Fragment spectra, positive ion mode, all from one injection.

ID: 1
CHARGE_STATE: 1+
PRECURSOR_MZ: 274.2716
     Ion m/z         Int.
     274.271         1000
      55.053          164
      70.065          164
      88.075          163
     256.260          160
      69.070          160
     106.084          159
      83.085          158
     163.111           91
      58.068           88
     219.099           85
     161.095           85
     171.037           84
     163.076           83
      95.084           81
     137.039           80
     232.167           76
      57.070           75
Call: Composition C16H36NO2+; not identified further. tR 1743 s.
Assigned peaks: 55.053 = C4H7+; 57.070 = C4H9+; 69.070 = C5H9+; 70.065 = C4H8N+; 83.085 = C6H11+; 88.075 = C4H10NO+; 95.084 = C7H11+; 106.084 = C4H12NO2+; 256.260 = C16H34NO+; 274.271 = precursor
Possible structures (probability): Lauryldiethanolamine, CCCCCCCCCCCCN(CCO)CCO as [M+H]+ 24%; Palmitic acid, CCCCCCCCCCCCCCCC(=O)O as [M+NH4]+ 10%; none of these 66%

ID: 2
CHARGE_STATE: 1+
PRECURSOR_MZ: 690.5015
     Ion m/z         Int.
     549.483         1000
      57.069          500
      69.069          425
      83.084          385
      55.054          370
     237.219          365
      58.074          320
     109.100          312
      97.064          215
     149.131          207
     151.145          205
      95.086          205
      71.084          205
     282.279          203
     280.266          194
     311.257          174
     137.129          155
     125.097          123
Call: PE 32:1, C37H72NO8P, [M+H]+; phosphatidylethanolamine by its class-specific fragments. tR 1751 s.
Assigned peaks: 55.054 = C4H7+; 57.069 = C4H9+; 69.069 = C5H9+; 83.084 = C6H11+; 97.064 = C6H9O+; 109.100 = C8H13+; 149.131 = C11H17+; 237.219 = C16H29O+; 311.257 = C19H35O3+; 549.483 = C35H65O4+

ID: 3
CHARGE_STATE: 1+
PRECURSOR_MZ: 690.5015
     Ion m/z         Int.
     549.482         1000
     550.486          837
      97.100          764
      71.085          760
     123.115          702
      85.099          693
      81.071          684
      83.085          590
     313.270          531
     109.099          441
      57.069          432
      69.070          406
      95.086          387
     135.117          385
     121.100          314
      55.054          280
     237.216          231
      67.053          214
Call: Level 3: PE 32:1 | C37H72NO8P | [M+H]+. tR 1774 s.
Assigned peaks: 55.054 = C4H7+; 57.069 = C4H9+; 67.053 = C5H7+; 71.085 = C5H11+; 83.085 = C6H11+; 95.086 = C7H11+; 97.100 = C7H13+; 121.100 = C9H13+; 123.115 = C9H15+; 313.270 = C19H37O3+; 549.482 = C35H65O4+

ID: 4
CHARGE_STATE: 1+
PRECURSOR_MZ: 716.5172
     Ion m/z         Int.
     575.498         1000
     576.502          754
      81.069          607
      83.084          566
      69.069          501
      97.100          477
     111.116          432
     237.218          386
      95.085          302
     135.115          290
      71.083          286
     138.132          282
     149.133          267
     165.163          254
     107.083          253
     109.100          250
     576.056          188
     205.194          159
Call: PE 34:2, C39H74NO8P, [M+H]+; phosphatidylethanolamine by its class-specific fragments. Sum composition; the individual chains are not resolved. tR 1776 s.
Assigned peaks: 69.069 = C5H9+; 81.069 = C6H9+; 83.084 = C6H11+; 95.085 = C7H11+; 97.100 = C7H13+; 109.100 = C8H13+; 111.116 = C8H15+; 135.115 = C10H15+; 165.163 = C12H21+; 205.194 = C15H25+; 237.218 = C16H29O+; 575.498 = C37H67O4+

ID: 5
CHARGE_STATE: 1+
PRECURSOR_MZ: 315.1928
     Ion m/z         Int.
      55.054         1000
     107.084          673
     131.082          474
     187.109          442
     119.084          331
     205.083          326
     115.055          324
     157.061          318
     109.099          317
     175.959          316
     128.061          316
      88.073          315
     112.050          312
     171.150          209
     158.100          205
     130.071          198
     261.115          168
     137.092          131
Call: Composition C20H27O3+; not identified further. tR 1794 s.
Assigned peaks: 55.054 = C4H7+; 107.084 = C8H11+; 119.084 = C9H11+; 128.061 = C10H8+•; 187.109 = C13H15O+; 205.083 = C12H13O3+

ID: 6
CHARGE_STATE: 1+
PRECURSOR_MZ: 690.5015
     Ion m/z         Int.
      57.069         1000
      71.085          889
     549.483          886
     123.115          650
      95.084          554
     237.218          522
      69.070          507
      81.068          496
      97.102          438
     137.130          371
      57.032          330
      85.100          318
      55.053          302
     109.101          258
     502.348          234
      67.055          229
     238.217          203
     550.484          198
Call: PE 32:1, C37H72NO8P, [M+H]+; phosphatidylethanolamine by its class-specific fragments. tR 1797 s.
Assigned peaks: 55.053 = C4H7+; 57.032 = C3H5O+; 57.069 = C4H9+; 69.070 = C5H9+; 71.085 = C5H11+; 85.100 = C6H13+; 95.084 = C7H11+; 109.101 = C8H13+; 123.115 = C9H15+; 502.348 = C23H53NO8P+; 549.483 = C35H65O4+

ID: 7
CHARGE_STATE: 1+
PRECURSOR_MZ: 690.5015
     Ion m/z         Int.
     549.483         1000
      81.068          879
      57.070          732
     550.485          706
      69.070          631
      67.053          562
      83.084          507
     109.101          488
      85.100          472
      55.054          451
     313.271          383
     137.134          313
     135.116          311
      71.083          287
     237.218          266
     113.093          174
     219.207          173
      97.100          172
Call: phosphatidylethanolamine; PE 32:1; C37H72NO8P; [M+H]+. tR 1802 s.
Assigned peaks: 55.054 = C4H7+; 57.070 = C4H9+; 67.053 = C5H7+; 69.070 = C5H9+; 81.068 = C6H9+; 85.100 = C6H13+; 97.100 = C7H13+; 109.101 = C8H13+; 135.116 = C10H15+; 237.218 = C16H29O+; 313.271 = C19H37O3+; 549.483 = C35H65O4+

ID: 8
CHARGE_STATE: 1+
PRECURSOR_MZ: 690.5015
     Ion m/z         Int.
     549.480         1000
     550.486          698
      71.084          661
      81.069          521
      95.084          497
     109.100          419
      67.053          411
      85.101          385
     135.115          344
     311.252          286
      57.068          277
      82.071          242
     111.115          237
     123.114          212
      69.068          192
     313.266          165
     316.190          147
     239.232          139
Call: Lipid: PE 32:1 (C37H72NO8P, [M+H]+). tR 1808 s.
Assigned peaks: 67.053 = C5H7+; 81.069 = C6H9+; 85.101 = C6H13+; 95.084 = C7H11+; 109.100 = C8H13+; 111.115 = C8H15+; 135.115 = C10H15+; 316.190 = C19H26NO3+; 549.480 = C35H65O4+

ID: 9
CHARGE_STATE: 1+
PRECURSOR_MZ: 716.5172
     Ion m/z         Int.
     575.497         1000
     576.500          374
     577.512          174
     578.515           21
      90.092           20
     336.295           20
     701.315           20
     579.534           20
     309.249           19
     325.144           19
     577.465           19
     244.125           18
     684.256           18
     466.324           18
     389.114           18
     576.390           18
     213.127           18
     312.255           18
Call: Lipid: PE 34:2 (C39H74NO8P, [M+H]+). tR 1821 s.
Assigned peaks: 575.497 = C37H67O4+; 577.512 = C37H69O4+

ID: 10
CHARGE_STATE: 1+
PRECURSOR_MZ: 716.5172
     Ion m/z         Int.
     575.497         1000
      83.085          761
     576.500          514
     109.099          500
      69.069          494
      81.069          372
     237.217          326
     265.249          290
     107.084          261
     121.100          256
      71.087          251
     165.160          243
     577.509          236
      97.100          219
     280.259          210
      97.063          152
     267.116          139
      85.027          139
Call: [M+H]+ of PE 34:2, C39H74NO8P (rule-based lipid annotation). tR 1822 s.
Assigned peaks: 69.069 = C5H9+; 81.069 = C6H9+; 83.085 = C6H11+; 85.027 = C4H5O2+; 97.063 = C6H9O+; 97.100 = C7H13+; 107.084 = C8H11+; 121.100 = C9H13+; 265.249 = C18H33O+; 267.116 = C21H15+; 280.259 = C18H34NO+; 575.497 = C37H67O4+

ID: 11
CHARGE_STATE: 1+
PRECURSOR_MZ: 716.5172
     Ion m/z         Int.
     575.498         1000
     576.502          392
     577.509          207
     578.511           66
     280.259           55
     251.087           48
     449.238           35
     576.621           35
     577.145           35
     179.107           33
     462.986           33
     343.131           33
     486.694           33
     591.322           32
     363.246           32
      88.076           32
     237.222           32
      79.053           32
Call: Lipid: PE 34:2 (C39H74NO8P, [M+H]+). tR 1824 s.
Assigned peaks: 575.498 = C37H67O4+

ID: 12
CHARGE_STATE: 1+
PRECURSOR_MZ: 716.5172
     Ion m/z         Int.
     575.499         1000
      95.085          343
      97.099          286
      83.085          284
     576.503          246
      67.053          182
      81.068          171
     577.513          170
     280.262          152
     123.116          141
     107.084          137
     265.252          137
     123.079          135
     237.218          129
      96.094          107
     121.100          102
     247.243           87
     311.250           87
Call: Level 3: PE 34:2 | C39H74NO8P | [M+H]+. tR 1825 s.
Assigned peaks: 67.053 = C5H7+; 83.085 = C6H11+; 95.085 = C7H11+; 107.084 = C8H11+; 121.100 = C9H13+; 123.079 = C8H11O+; 123.116 = C9H15+; 237.218 = C16H29O+; 265.252 = C18H33O+; 280.262 = C18H34NO+; 575.499 = C37H67O4+; 577.513 = C37H69O4+

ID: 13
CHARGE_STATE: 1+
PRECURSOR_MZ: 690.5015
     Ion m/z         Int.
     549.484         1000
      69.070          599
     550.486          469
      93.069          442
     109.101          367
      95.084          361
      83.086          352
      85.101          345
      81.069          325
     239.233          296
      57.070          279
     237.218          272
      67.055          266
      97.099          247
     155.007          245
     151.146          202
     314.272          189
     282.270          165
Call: Lipid: PE 32:1 (C37H72NO8P, [M+H]+). Sum composition; the individual chains are not resolved. tR 1831 s.
Assigned peaks: 57.070 = C4H9+; 69.070 = C5H9+; 81.069 = C6H9+; 83.086 = C6H11+; 85.101 = C6H13+; 93.069 = C7H9+; 95.084 = C7H11+; 97.099 = C7H13+; 109.101 = C8H13+; 151.146 = C11H19+; 237.218 = C16H29O+; 549.484 = C35H65O4+

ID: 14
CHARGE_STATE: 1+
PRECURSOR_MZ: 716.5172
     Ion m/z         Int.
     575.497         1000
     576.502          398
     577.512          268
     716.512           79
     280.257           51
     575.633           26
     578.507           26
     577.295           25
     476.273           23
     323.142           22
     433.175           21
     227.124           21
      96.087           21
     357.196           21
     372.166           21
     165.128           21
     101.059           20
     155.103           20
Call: Level 3: PE 34:2 | C39H74NO8P | [M+H]+. tR 1833 s.
Assigned peaks: 575.497 = C37H67O4+; 577.512 = C37H69O4+; 716.512 = precursor

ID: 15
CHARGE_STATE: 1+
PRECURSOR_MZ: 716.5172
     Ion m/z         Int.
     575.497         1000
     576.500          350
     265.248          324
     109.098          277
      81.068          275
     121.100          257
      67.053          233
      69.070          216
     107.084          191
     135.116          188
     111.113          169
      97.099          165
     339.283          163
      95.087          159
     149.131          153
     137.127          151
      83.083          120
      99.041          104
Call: PE 34:2, C39H74NO8P, [M+H]+; phosphatidylethanolamine by its class-specific fragments. tR 1834 s.
Assigned peaks: 67.053 = C5H7+; 69.070 = C5H9+; 107.084 = C8H11+; 121.100 = C9H13+; 135.116 = C10H15+; 149.131 = C11H17+; 575.497 = C37H67O4+

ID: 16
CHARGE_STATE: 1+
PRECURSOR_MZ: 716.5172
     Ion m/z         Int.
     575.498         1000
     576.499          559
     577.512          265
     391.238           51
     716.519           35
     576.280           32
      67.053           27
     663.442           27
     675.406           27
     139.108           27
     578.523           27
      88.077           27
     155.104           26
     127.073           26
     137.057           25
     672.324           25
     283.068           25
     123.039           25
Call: PE 34:2, C39H74NO8P, [M+H]+; phosphatidylethanolamine by its class-specific fragments. tR 1837 s.
Assigned peaks: 575.498 = C37H67O4+; 577.512 = C37H69O4+; 716.519 = precursor

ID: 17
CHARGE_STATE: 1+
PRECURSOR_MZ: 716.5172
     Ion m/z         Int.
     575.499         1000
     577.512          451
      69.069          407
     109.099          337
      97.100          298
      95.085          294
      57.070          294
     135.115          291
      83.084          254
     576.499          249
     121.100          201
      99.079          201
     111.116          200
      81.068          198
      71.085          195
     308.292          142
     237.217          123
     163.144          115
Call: PE 34:2, C39H74NO8P, [M+H]+; phosphatidylethanolamine by its class-specific fragments. Only the total of carbons and double bonds is known. tR 1838 s.
Assigned peaks: 57.070 = C4H9+; 69.069 = C5H9+; 71.085 = C5H11+; 83.084 = C6H11+; 95.085 = C7H11+; 97.100 = C7H13+; 99.079 = C6H11O+; 111.116 = C8H15+; 121.100 = C9H13+; 135.115 = C10H15+; 308.292 = C20H38NO+; 575.499 = C37H67O4+; 577.512 = C37H69O4+

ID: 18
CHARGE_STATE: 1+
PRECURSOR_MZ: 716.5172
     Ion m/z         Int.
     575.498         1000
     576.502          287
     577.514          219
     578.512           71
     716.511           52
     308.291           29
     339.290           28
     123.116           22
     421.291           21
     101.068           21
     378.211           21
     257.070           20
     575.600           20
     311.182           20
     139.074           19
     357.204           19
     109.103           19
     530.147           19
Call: PE 34:2, C39H74NO8P, [M+H]+; phosphatidylethanolamine by its class-specific fragments. tR 1843 s.
Assigned peaks: 575.498 = C37H67O4+; 577.514 = C37H69O4+; 578.512 = C36H68NO4+; 716.511 = precursor

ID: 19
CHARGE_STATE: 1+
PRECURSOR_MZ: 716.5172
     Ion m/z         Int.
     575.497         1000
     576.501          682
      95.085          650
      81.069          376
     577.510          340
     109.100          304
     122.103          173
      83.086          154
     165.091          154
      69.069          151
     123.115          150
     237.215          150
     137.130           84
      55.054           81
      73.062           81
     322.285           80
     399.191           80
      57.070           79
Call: [M+H]+ of PE 34:2, C39H74NO8P (rule-based lipid annotation). Sum composition; the individual chains are not resolved. tR 1843 s.
Assigned peaks: 55.054 = C4H7+; 57.070 = C4H9+; 69.069 = C5H9+; 81.069 = C6H9+; 83.086 = C6H11+; 95.085 = C7H11+; 109.100 = C8H13+; 123.115 = C9H15+; 575.497 = C37H67O4+

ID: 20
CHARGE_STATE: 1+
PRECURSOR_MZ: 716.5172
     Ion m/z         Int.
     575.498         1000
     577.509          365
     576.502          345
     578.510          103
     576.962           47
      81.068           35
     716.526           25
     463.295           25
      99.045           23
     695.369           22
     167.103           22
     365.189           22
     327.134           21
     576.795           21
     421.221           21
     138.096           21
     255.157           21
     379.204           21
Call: [M+H]+ of PE 34:2, C39H74NO8P (rule-based lipid annotation). tR 1848 s.
Assigned peaks: 575.498 = C37H67O4+

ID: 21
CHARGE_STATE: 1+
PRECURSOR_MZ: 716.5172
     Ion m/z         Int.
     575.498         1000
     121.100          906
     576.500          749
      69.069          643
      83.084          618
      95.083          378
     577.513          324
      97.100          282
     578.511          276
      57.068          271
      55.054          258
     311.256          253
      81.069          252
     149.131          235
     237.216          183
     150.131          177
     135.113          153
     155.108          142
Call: Fragments are those of a phosphatidylethanolamine. Mass fits PE 34:2, C39H74NO8P, as [M+H]+. Sum composition; the individual chains are not resolved. tR 1848 s.
Assigned peaks: 55.054 = C4H7+; 69.069 = C5H9+; 81.069 = C6H9+; 83.084 = C6H11+; 97.100 = C7H13+; 121.100 = C9H13+; 149.131 = C11H17+; 311.256 = C19H35O3+; 575.498 = C37H67O4+; 577.513 = C37H69O4+; 578.511 = C36H68NO4+

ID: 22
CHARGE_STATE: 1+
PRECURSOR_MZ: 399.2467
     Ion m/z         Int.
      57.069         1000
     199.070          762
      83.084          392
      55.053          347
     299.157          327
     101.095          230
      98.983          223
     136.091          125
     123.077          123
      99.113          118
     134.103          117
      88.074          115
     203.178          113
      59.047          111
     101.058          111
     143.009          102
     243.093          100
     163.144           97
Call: [M+H]+ of C18H39O7P: Tri(butoxyethyl)phosphate, CCCCOCCOP(=O)(OCCOCCCC)OCCOCCCC. Class: Organic phosphoric acids and derivatives. tR 1852 s.
Assigned peaks: 55.053 = C4H7+; 57.069 = C4H9+; 83.084 = C6H11+; 98.983 = H4O4P+; 101.095 = C6H13O+; 143.009 = C2H8O5P+; 199.070 = C6H16O5P+; 203.178 = C15H23+
Possible structures for C18H39O7P [M+H]+ (probability): Tri(butoxyethyl)phosphate, CCCCOCCOP(=O)(OCCOCCCC)OCCOCCCC 93%; none of these 7%

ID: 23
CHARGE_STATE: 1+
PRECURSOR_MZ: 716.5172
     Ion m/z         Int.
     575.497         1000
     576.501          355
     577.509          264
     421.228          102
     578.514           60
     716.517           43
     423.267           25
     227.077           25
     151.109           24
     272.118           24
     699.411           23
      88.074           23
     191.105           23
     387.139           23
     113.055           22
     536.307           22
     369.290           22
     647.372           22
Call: Lipid: PE 34:2 (C39H74NO8P, [M+H]+). tR 1854 s.
Assigned peaks: 575.497 = C37H67O4+; 716.517 = precursor

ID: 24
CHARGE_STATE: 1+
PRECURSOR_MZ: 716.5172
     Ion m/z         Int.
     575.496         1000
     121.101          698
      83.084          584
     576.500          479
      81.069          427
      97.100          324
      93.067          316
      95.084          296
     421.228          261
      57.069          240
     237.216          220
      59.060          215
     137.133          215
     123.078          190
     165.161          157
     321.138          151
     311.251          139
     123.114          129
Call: Lipid: PE 34:2 (C39H74NO8P, [M+H]+). Sum composition; the individual chains are not resolved. tR 1854 s.
Assigned peaks: 57.069 = C4H9+; 81.069 = C6H9+; 83.084 = C6H11+; 95.084 = C7H11+; 97.100 = C7H13+; 121.101 = C9H13+; 575.496 = C37H67O4+

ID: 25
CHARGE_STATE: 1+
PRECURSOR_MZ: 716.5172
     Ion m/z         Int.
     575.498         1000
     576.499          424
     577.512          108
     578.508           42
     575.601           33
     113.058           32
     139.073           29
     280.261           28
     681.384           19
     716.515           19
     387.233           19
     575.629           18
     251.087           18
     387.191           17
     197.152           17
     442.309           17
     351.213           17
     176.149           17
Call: Lipid: PE 34:2 (C39H74NO8P, [M+H]+). tR 1862 s.
Assigned peaks: 575.498 = C37H67O4+; 577.512 = C37H69O4+; 578.508 = C36H68NO4+; 716.515 = precursor

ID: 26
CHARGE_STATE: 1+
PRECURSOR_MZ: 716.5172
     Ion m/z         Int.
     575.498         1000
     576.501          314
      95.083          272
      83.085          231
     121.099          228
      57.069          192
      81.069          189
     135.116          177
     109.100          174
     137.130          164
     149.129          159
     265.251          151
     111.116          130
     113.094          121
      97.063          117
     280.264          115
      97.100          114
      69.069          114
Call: Lipid: PE 34:2 (C39H74NO8P, [M+H]+). tR 1863 s.
Assigned peaks: 57.069 = C4H9+; 69.069 = C5H9+; 81.069 = C6H9+; 83.085 = C6H11+; 97.063 = C6H9O+; 97.100 = C7H13+; 109.100 = C8H13+; 111.116 = C8H15+; 113.094 = C7H13O+; 121.099 = C9H13+; 135.116 = C10H15+; 137.130 = C10H17+; 265.251 = C18H33O+; 575.498 = C37H67O4+

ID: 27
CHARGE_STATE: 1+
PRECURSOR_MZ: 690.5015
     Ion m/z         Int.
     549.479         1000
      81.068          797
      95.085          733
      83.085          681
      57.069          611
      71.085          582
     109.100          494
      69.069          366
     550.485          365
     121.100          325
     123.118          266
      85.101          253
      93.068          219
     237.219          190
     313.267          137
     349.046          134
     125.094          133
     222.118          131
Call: Level 3: PE 32:1 | C37H72NO8P | [M+H]+. tR 1865 s.
Assigned peaks: 57.069 = C4H9+; 69.069 = C5H9+; 71.085 = C5H11+; 83.085 = C6H11+; 85.101 = C6H13+; 93.068 = C7H9+; 95.085 = C7H11+; 109.100 = C8H13+; 121.100 = C9H13+; 125.094 = C8H13O+; 237.219 = C16H29O+

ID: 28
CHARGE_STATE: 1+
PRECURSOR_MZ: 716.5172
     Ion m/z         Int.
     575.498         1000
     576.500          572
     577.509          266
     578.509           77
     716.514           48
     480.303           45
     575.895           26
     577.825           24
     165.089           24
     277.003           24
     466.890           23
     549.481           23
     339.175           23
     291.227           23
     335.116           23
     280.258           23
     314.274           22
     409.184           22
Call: PE 34:2, C39H74NO8P, [M+H]+; phosphatidylethanolamine by its class-specific fragments. tR 1867 s.
Assigned peaks: 480.303 = C23H47NO7P+; 575.498 = C37H67O4+; 578.509 = C36H68NO4+; 716.514 = precursor

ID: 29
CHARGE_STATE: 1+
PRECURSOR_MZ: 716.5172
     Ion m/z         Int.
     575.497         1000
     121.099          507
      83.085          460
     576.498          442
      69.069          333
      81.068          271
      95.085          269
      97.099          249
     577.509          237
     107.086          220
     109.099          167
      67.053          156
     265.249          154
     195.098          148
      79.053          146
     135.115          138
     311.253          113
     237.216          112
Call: Fragments are those of a phosphatidylethanolamine. Mass fits PE 34:2, C39H74NO8P, as [M+H]+. tR 1868 s.
Assigned peaks: 67.053 = C5H7+; 69.069 = C5H9+; 79.053 = C6H7+; 83.085 = C6H11+; 95.085 = C7H11+; 121.099 = C9H13+; 135.115 = C10H15+; 265.249 = C18H33O+; 575.497 = C37H67O4+

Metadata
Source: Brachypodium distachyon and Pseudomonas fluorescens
Instrument: 6520 Quadrupole Time-of-Flight LC/MS
Preparation in this study: Nutrient solution centrifuged, 1.6 mL dried and redissolved in 100 uL water; 20 uL injected on C18 (Hypersil Gold AQ) column, water/acetonitrile formic acid gradient, Agilent 6520 qTOF, positive mode, m/z 100-1500.
Strain: Bd21 and SBW25
Material: plant growth solution
Title: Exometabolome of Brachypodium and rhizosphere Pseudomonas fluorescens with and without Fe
